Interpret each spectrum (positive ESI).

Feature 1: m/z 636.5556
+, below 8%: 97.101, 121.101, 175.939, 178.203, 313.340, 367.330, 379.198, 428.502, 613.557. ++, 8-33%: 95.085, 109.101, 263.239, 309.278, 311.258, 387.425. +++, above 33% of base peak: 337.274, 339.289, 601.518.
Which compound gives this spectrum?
Head-group and chain ions give diacylglycerol: DG 18:1_18:2, C39H70O5, [M+NH4]+. It comes off at 1358 s.
Annotated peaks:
95.085 C7H11+
97.101 C7H13+
109.101 C8H13+
121.101 C9H13+
309.278 C20H37O2+
311.258 C19H35O3+
337.274 C21H37O3+
339.289 C21H39O3+
601.518 C39H69O4+ (loss of H2O + NH3)

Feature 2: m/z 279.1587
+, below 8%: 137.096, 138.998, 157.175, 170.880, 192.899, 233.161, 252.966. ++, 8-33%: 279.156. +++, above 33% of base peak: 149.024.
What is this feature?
Likely formula C16H22O4 ([M+H]+, ion C16H23O4+). Likely class: Benzene and substituted derivatives. It comes off at 1380 s.
Possible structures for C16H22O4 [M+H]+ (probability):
Dibutyl phthalate, CCCCOC(=O)c1ccccc1C(=O)OCCCC (0.30)
Diisobutyl phthalate, CC(C)COC(=O)c1ccccc1C(=O)OCC(C)C (0.06)
MEHP, CCCCC(CC)COC(=O)c1ccccc1C(=O)O (0.04)
Octyl hydrogen phthalate, CCCCCCCCOC(=O)c1ccccc1C(=O)O (0.04)
something else (0.56)
Annotated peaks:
137.096 C9H13O+ (loss of C7H10O3)
149.024 C8H5O3+ (loss of C8H18O)
279.156 C16H23O4+ (precursor)

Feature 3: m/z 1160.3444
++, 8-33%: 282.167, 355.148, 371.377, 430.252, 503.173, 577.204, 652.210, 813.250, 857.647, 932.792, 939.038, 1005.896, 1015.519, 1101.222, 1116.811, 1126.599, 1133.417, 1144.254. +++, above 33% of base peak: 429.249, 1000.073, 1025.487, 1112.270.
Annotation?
Unknown. It comes off at 1391 s.

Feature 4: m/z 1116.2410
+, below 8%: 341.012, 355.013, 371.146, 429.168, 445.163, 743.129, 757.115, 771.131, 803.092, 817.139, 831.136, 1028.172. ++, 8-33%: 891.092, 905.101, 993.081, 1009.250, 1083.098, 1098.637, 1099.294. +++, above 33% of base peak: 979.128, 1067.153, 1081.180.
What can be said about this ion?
Unknown. It comes off at 1393 s.

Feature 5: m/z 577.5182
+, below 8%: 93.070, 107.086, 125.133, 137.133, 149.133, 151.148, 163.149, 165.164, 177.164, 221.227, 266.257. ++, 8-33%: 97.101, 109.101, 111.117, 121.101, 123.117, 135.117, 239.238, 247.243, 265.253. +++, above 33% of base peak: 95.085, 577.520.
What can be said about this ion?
Composition C37H69O4+; not identified further. It comes off at 1400 s.
Annotated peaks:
93.070 C7H9+
95.085 C7H11+
97.101 C7H13+
107.086 C8H11+
109.101 C8H13+
111.117 C8H15+
121.101 C9H13+
123.117 C9H15+
125.133 C9H17+
135.117 C10H15+
137.133 C10H17+
149.133 C11H17+
151.148 C11H19+
163.149 C12H19+
165.164 C12H21+
177.164 C13H21+
221.227 C16H29+
239.238 C16H31O+
247.243 C18H31+
265.253 C18H33O+
577.520 C37H69O4+ (precursor)

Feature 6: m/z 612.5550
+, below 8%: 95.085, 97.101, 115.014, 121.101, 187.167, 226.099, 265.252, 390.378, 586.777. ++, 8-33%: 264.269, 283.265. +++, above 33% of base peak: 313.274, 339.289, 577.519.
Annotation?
DG 16:0_18:1, C37H70O5, [M+NH4]+; diacylglycerol by its class-specific fragments. It comes off at 1401 s.
Annotated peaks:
95.085 C7H11+
97.101 C7H13+
121.101 C9H13+
264.269 C18H34N+
265.252 C18H33O+
313.274 C19H37O3+
339.289 C21H39O3+
577.519 C37H69O4+ (loss of H2O + NH3)

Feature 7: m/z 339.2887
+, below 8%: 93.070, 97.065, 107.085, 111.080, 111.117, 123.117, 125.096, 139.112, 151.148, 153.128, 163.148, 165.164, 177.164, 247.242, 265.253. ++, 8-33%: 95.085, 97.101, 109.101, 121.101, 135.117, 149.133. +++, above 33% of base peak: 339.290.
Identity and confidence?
Composition C21H39O3+; not identified further. It comes off at 1405 s.
Annotated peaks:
93.070 C7H9+
95.085 C7H11+
97.065 C6H9O+
97.101 C7H13+
107.085 C8H11+
109.101 C8H13+
111.080 C7H11O+
111.117 C8H15+
121.101 C9H13+
123.117 C9H15+
125.096 C8H13O+
135.117 C10H15+
139.112 C9H15O+
149.133 C11H17+ (loss of C10H22O3)
151.148 C11H19+ (loss of C10H20O3)
153.128 C10H17O+ (loss of C11H22O2)
163.148 C12H19+ (loss of C9H20O3)
165.164 C12H21+ (loss of C9H18O3)
177.164 C13H21+ (loss of C8H18O3)
247.242 C18H31+ (loss of C3H8O3)
265.253 C18H33O+ (loss of C3H6O2)
339.290 C21H39O3+ (precursor)

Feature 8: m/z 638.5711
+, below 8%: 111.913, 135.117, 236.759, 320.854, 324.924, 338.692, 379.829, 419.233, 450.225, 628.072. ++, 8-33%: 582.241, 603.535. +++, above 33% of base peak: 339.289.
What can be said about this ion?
Level 3: DG 18:1_18:1 | C39H72O5 | [M+NH4]+. Double-bond positions are not determined. It comes off at 1406 s.
Annotated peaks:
135.117 C10H15+
339.289 C21H39O3+
603.535 C39H71O4+ (loss of H2O + NH3)

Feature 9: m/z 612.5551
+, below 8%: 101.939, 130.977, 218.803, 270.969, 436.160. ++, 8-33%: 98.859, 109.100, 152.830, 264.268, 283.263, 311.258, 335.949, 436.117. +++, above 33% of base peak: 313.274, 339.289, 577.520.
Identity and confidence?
Lipid: DG 16:0_18:1 (C37H70O5, [M+NH4]+). It comes off at 1410 s.
Annotated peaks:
264.268 C18H34N+
283.263 C18H35O2+
311.258 C19H35O3+
313.274 C19H37O3+
339.289 C21H39O3+
577.520 C37H69O4+ (loss of H2O + NH3)

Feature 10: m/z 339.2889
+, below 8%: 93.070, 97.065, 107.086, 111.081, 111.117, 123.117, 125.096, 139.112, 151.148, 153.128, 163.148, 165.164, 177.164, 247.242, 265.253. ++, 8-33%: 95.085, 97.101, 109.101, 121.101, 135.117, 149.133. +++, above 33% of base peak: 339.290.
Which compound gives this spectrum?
Composition C21H39O3+; not identified further. It comes off at 1413 s.
Annotated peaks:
93.070 C7H9+
95.085 C7H11+
97.065 C6H9O+
97.101 C7H13+
107.086 C8H11+
109.101 C8H13+
111.081 C7H11O+
111.117 C8H15+
121.101 C9H13+
123.117 C9H15+
125.096 C8H13O+
135.117 C10H15+
139.112 C9H15O+
149.133 C11H17+ (loss of C10H22O3)
151.148 C11H19+ (loss of C10H20O3)
153.128 C10H17O+ (loss of C11H22O2)
163.148 C12H19+ (loss of C9H20O3)
165.164 C12H21+ (loss of C9H18O3)
177.164 C13H21+ (loss of C8H18O3)
247.242 C18H31+ (loss of C3H8O3)
265.253 C18H33O+ (loss of C3H6O2)
339.290 C21H39O3+ (precursor)

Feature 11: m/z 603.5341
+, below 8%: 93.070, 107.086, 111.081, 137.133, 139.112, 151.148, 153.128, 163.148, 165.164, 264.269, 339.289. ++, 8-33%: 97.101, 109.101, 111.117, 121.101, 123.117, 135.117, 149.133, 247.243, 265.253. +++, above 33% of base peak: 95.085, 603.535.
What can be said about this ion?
Likely formula C39H72O5 ([M+H-H2O]+, ion C39H71O4+). It comes off at 1415 s.
Annotated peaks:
93.070 C7H9+
95.085 C7H11+
97.101 C7H13+
107.086 C8H11+
109.101 C8H13+
111.081 C7H11O+
111.117 C8H15+
121.101 C9H13+
123.117 C9H15+
135.117 C10H15+
137.133 C10H17+
139.112 C9H15O+
149.133 C11H17+
151.148 C11H19+
153.128 C10H17O+
163.148 C12H19+
165.164 C12H21+
247.243 C18H31+
265.253 C18H33O+
339.289 C21H39O3+
603.535 C39H71O4+ (precursor)

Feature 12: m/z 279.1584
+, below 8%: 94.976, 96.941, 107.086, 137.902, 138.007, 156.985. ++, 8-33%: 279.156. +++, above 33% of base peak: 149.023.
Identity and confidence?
Likely formula C16H22O4 ([M+H]+, ion C16H23O4+). Likely class: Benzene and substituted derivatives. It comes off at 1424 s.
Possible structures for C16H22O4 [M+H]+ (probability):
Diisobutyl phthalate, CC(C)COC(=O)c1ccccc1C(=O)OCC(C)C (0.29)
Octyl hydrogen phthalate, CCCCCCCCOC(=O)c1ccccc1C(=O)O (0.07)
Dibutyl phthalate, CCCCOC(=O)c1ccccc1C(=O)OCCCC (0.06)
something else (0.58)
Annotated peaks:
149.023 C8H5O3+ (loss of C8H18O)
279.156 C16H23O4+ (precursor)

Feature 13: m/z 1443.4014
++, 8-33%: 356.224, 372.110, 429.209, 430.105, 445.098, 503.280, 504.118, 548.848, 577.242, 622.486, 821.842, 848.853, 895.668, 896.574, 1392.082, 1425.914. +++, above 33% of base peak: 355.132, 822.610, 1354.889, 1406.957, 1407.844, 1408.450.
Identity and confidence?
Not annotated. It comes off at 1431 s.

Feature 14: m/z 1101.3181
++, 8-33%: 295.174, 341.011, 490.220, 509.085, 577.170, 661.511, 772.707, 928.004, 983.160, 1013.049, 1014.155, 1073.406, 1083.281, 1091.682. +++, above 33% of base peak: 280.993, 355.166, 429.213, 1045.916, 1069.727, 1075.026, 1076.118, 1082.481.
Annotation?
Unassigned. It comes off at 1512 s.

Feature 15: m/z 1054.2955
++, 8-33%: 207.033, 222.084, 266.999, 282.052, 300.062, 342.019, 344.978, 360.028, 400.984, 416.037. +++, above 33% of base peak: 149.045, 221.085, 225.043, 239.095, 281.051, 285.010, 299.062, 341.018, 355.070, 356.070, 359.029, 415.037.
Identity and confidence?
Unknown. It comes off at 1516 s.

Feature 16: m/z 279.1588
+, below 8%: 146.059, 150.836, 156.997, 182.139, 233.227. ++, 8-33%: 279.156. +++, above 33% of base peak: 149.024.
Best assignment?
Likely formula C16H22O4 ([M+H]+, ion C16H23O4+). Likely class: Benzene and substituted derivatives. It comes off at 1521 s.
Possible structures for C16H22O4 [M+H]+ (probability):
Dibutyl phthalate, CCCCOC(=O)c1ccccc1C(=O)OCCCC (0.29)
Diisobutyl phthalate, CC(C)COC(=O)c1ccccc1C(=O)OCC(C)C (0.08)
Octyl hydrogen phthalate, CCCCCCCCOC(=O)c1ccccc1C(=O)O (0.07)
something else (0.56)
Annotated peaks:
149.024 C8H5O3+ (loss of C8H18O)
279.156 C16H23O4+ (precursor)

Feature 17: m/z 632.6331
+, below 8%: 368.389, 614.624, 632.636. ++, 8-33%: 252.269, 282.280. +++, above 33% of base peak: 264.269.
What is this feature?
Level 3: Cer 18:1;O2/24:0 | C42H83NO3 | [M+H-H2O]+. Double-bond positions are not determined. It comes off at 1526 s.
Annotated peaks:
252.269 C17H34N+
264.269 C18H34N+
282.280 C18H36NO+
632.636 C42H82NO2+ (precursor)

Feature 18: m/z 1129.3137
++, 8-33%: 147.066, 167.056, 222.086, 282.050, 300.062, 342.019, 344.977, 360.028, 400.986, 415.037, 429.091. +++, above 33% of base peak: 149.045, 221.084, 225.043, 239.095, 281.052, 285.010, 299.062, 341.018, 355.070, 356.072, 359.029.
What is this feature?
Not annotated. It comes off at 1540 s.

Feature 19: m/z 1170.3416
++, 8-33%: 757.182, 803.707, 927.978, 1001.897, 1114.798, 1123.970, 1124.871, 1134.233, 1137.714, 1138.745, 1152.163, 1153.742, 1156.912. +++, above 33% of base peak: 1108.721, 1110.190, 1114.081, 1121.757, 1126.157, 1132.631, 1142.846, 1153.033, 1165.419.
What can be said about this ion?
No confident match or formula. It comes off at 1542 s.

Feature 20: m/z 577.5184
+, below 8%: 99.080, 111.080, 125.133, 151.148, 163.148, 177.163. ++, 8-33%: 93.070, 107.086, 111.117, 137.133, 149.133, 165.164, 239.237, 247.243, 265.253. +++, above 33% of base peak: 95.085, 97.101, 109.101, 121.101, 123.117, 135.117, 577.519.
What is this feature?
Composition C37H69O4+; not identified further. It comes off at 1550 s.
Annotated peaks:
93.070 C7H9+
95.085 C7H11+
97.101 C7H13+
107.086 C8H11+
109.101 C8H13+
111.117 C8H15+
121.101 C9H13+
123.117 C9H15+
135.117 C10H15+
137.133 C10H17+
149.133 C11H17+
151.148 C11H19+
163.148 C12H19+
165.164 C12H21+
239.237 C16H31O+
247.243 C18H31+
265.253 C18H33O+
577.519 C37H69O4+ (precursor)

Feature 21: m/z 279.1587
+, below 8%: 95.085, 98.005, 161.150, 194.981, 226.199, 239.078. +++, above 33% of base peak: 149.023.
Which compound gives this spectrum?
Likely formula C16H22O4 ([M+H]+, ion C16H23O4+). Likely class: Benzene and substituted derivatives. It comes off at 1565 s.
Possible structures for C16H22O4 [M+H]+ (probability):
Dibutyl phthalate, CCCCOC(=O)c1ccccc1C(=O)OCCCC (0.46)
Diisobutyl phthalate, CC(C)COC(=O)c1ccccc1C(=O)OCC(C)C (0.06)
Octyl hydrogen phthalate, CCCCCCCCOC(=O)c1ccccc1C(=O)O (0.05)
something else (0.43)
Annotated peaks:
149.023 C8H5O3+ (loss of C8H18O)

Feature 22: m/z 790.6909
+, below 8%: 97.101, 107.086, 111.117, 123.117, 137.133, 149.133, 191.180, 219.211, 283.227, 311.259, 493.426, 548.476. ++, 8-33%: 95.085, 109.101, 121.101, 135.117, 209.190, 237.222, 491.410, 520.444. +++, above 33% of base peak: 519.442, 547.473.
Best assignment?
Lipid: TG 46:3 (C49H88O6, [M+NH4]+). It comes off at 1567 s.
Annotated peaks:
95.085 C7H11+
97.101 C7H13+
107.086 C8H11+
109.101 C8H13+
111.117 C8H15+
121.101 C9H13+
123.117 C9H15+
135.117 C10H15+
137.133 C10H17+
149.133 C11H17+
191.180 C14H23+
209.190 C14H25O+
219.211 C16H27+
237.222 C16H29O+
311.259 C19H35O3+
491.410 C31H55O4+
493.426 C31H57O4+
519.442 C33H59O4+
547.473 C35H63O4+

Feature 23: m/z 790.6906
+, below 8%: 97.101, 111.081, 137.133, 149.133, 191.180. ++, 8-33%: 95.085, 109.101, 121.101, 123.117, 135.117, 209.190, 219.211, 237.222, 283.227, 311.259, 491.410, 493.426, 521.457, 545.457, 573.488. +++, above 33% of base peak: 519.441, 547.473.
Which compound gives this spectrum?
Lipid: TG 46:3 (C49H88O6, [M+NH4]+). It comes off at 1576 s.
Annotated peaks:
95.085 C7H11+
97.101 C7H13+
109.101 C8H13+
111.081 C7H11O+
121.101 C9H13+
123.117 C9H15+
135.117 C10H15+
137.133 C10H17+
149.133 C11H17+
191.180 C14H23+
209.190 C14H25O+
219.211 C16H27+
237.222 C16H29O+
283.227 C17H31O3+
311.259 C19H35O3+
491.410 C31H55O4+
493.426 C31H57O4+
519.441 C33H59O4+
521.457 C33H61O4+
545.457 C35H61O4+
547.473 C35H63O4+
573.488 C37H65O4+

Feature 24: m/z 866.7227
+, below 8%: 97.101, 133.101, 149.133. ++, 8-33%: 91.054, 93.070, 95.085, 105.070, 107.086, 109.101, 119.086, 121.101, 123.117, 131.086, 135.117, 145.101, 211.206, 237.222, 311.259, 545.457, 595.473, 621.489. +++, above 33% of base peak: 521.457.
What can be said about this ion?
Lipid: TG 52:7 (C55H92O6, [M+NH4]+). Sum composition; the individual chains are not resolved. It comes off at 1583 s.
Annotated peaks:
91.054 C7H7+
93.070 C7H9+
95.085 C7H11+
97.101 C7H13+
105.070 C8H9+
107.086 C8H11+
109.101 C8H13+
119.086 C9H11+
121.101 C9H13+
123.117 C9H15+
131.086 C10H11+
133.101 C10H13+
135.117 C10H15+
145.101 C11H13+
149.133 C11H17+
211.206 C14H27O+
237.222 C16H29O+
311.259 C19H35O3+
521.457 C33H61O4+
545.457 C35H61O4+
595.473 C39H63O4+
621.489 C41H65O4+

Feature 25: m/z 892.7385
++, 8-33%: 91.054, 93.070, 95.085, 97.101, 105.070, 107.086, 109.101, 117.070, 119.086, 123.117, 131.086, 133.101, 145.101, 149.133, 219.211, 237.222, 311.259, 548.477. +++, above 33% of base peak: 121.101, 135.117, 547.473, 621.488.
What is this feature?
triacylglycerol; TG 54:8; C57H94O6; [M+NH4]+. It comes off at 1585 s.
Annotated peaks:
91.054 C7H7+
93.070 C7H9+
95.085 C7H11+
97.101 C7H13+
105.070 C8H9+
107.086 C8H11+
109.101 C8H13+
117.070 C9H9+
119.086 C9H11+
121.101 C9H13+
123.117 C9H15+
131.086 C10H11+
133.101 C10H13+
135.117 C10H15+
145.101 C11H13+
149.133 C11H17+
219.211 C16H27+
237.222 C16H29O+
311.259 C19H35O3+
547.473 C35H63O4+
621.488 C41H65O4+

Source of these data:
Source: Homo sapiens
Instrument: LTQ Orbitrap Velos
Extract: chloroform/methanol lipid phase (MPLEx)
Time: 8 h
Treatment: Ebola virus infection
Material: hepatocarcinoma cell line cells
Method: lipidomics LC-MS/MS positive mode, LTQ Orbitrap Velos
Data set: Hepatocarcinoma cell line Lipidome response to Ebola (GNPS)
Tags: omics, lipidomics, Ebola
Accession: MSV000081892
